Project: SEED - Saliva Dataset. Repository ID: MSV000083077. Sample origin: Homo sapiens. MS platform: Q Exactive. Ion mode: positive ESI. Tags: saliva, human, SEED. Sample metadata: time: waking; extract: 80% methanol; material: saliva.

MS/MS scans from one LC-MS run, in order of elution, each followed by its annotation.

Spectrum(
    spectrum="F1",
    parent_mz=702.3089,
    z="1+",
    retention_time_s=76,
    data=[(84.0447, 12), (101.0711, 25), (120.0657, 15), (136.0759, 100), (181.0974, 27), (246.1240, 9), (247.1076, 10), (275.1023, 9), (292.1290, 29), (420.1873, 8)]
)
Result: Ion C32H44N7O11+, likely [M+H]+ of C32H43N7O11; structure open. Class: Polypeptides.
Structure candidates for C32H43N7O11 [M+H]+, most likely first: CC(O)C(NC(=O)C(Cc1ccc(O)cc1)NC(=O)C(CCC(N)=O)NC(=O)C(CCC(N)=O)NC(=O)C(N)Cc1ccc(O)cc1)C(=O)O (in silico): 0.22; none of these: 0.78

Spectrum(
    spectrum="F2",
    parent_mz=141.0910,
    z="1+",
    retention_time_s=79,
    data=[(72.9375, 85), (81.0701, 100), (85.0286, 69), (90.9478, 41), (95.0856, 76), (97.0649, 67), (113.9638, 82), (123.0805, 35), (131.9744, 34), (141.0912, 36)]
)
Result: Composition C8H13O2+; not identified further.

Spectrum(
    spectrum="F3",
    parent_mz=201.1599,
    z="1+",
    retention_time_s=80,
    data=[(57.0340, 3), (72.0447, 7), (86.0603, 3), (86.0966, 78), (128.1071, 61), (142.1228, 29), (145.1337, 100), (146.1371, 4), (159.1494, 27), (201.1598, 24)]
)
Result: [M+H]+ of C10H20N2O2; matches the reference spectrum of CCC(=O)NCCCCCNC(C)=O.

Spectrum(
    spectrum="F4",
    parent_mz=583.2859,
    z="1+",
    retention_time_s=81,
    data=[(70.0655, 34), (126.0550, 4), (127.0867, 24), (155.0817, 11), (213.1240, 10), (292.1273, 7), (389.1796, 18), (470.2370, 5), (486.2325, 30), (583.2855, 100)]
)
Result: Ion C27H40N6NaO7+, likely [M+Na]+ of C27H40N6O7; structure open. Class: Polypeptides. This ion alone may not settle the call.

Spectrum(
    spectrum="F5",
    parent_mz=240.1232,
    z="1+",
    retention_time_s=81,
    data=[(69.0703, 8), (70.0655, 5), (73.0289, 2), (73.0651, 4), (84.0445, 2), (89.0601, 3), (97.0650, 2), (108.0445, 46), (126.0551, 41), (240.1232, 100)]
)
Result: Composition C12H18NO4+; not identified further.

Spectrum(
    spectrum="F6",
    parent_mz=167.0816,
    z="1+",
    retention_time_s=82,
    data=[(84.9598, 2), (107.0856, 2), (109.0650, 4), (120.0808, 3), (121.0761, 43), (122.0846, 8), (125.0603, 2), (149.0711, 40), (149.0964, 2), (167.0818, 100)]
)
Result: Ion C8H11N2O2+, likely [M+H]+ of C8H10N2O2; structure open.

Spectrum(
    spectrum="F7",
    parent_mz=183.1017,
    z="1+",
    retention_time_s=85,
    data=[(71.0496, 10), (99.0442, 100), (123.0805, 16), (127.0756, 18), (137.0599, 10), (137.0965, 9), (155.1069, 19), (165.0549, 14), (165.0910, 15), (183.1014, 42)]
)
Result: Composition C10H15O3+; not identified further.

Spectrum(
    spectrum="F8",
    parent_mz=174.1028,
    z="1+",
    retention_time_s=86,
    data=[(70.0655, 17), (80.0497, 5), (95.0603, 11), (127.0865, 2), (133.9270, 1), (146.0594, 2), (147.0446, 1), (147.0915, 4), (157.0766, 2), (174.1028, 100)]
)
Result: Ion C10H12N3+, likely [M+H]+ of C10H11N3; structure open.

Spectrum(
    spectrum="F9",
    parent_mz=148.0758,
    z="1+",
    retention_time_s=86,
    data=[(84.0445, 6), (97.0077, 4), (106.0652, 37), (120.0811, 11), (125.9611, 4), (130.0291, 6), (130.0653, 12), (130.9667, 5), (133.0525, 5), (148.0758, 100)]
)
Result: Composition C9H10NO+; not identified further.
Structure candidates for C9H9NO [M+H]+, most likely first: O=C1CCc2ccccc2N1: 0.38; 2,3-dihydro-1H-quinolin-4-one, O=C1CCNc2ccccc21: 0.05; none of these: 0.57

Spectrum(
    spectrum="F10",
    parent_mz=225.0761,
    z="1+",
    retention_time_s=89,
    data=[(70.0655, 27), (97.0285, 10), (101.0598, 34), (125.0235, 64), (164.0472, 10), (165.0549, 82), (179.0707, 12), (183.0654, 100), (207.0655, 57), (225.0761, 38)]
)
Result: Best formula C11H12O5 as [M+H]+; not identified further.

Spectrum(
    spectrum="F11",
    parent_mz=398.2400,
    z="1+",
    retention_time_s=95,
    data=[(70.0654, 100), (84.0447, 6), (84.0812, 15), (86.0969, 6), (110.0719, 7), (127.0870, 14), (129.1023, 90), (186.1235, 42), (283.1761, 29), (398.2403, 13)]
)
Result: Ion C18H32N5O5+, likely [M+H]+ of C18H31N5O5; structure open.
Structure candidates for C18H31N5O5 [M+H]+, most likely first: NCCCCC(NC(=O)CNC(=O)C1CCCN1)C(=O)N1CCCC1C(=O)O (in silico): 0.22; none of these: 0.78

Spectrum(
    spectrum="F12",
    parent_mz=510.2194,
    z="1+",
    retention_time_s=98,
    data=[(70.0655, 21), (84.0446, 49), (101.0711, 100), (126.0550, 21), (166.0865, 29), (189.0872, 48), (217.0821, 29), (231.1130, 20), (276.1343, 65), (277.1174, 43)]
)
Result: Ion C22H32N5O9+, likely [M+H]+ of C22H31N5O9; structure open.
Structure candidates for C22H31N5O9 [M+H]+, most likely first: NC(=O)CCC(NC(=O)C(CCC(=O)O)NC(=O)C(N)CO)C(=O)NC(Cc1ccccc1)C(=O)O (in silico): 0.17; none of these: 0.83

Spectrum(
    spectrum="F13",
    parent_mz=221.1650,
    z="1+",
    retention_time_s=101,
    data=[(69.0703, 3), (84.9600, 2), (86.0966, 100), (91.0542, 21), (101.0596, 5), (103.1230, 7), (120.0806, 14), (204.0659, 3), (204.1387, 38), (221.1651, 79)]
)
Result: Ion C13H21N2O+, likely [M+H]+ of C13H20N2O; structure open.
Structure candidates for C13H20N2O [M+H]+, most likely first: N-(5-aminopentyl)-2-phenylacetamide, NCCCCCNC(=O)Cc1ccccc1 (in silico): 0.23; none of these: 0.77

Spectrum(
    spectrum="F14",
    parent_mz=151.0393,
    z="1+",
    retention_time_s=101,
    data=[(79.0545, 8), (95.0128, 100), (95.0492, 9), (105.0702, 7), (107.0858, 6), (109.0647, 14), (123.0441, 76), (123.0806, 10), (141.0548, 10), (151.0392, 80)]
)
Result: Composition C8H7O3+; not identified further.

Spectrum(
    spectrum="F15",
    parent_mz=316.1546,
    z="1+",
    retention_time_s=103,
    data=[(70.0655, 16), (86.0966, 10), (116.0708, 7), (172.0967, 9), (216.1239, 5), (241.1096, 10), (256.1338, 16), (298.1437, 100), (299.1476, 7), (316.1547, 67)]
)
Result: Level 3: C18H21NO4 | [M+H]+ | oxycodone or isomer | COc1ccc2c3c1OC1C(=O)CCC4(O)C(C2)N(C)CCC314

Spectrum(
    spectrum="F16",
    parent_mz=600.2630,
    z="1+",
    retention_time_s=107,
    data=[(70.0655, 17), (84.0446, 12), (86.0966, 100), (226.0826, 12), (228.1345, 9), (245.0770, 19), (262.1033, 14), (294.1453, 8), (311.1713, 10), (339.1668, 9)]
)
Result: Ion C24H38N7O11+, likely [M+H]+ of C24H37N7O11; structure open.

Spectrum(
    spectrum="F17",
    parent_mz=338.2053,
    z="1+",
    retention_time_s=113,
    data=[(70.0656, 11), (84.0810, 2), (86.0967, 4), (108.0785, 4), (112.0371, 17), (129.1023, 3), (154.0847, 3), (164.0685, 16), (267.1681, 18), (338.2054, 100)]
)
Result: Ion C15H29N3NaO4+, likely [M+Na]+ of C15H29N3O4; structure open.

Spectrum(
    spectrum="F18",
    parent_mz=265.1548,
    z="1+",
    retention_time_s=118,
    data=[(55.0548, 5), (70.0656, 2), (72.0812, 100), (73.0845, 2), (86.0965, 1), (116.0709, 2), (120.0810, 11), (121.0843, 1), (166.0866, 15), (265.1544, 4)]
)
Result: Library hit: Valylphenylalanine; C14H20N2O3; [M+H]+; CC(C)C(N)C(=O)NC(Cc1ccccc1)C(=O)O.

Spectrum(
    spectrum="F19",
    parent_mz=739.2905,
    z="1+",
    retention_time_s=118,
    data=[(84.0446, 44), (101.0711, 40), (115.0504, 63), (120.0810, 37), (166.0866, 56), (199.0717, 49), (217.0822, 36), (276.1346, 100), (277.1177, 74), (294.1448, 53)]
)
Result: Ion C30H43N8O14+, likely [M+H]+ of C30H42N8O14; structure open.

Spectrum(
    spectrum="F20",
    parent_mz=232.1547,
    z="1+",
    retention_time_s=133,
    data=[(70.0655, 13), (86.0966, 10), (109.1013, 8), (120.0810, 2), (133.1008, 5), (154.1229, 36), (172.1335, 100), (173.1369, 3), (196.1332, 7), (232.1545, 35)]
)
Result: Composition C11H22NO4+; not identified further.
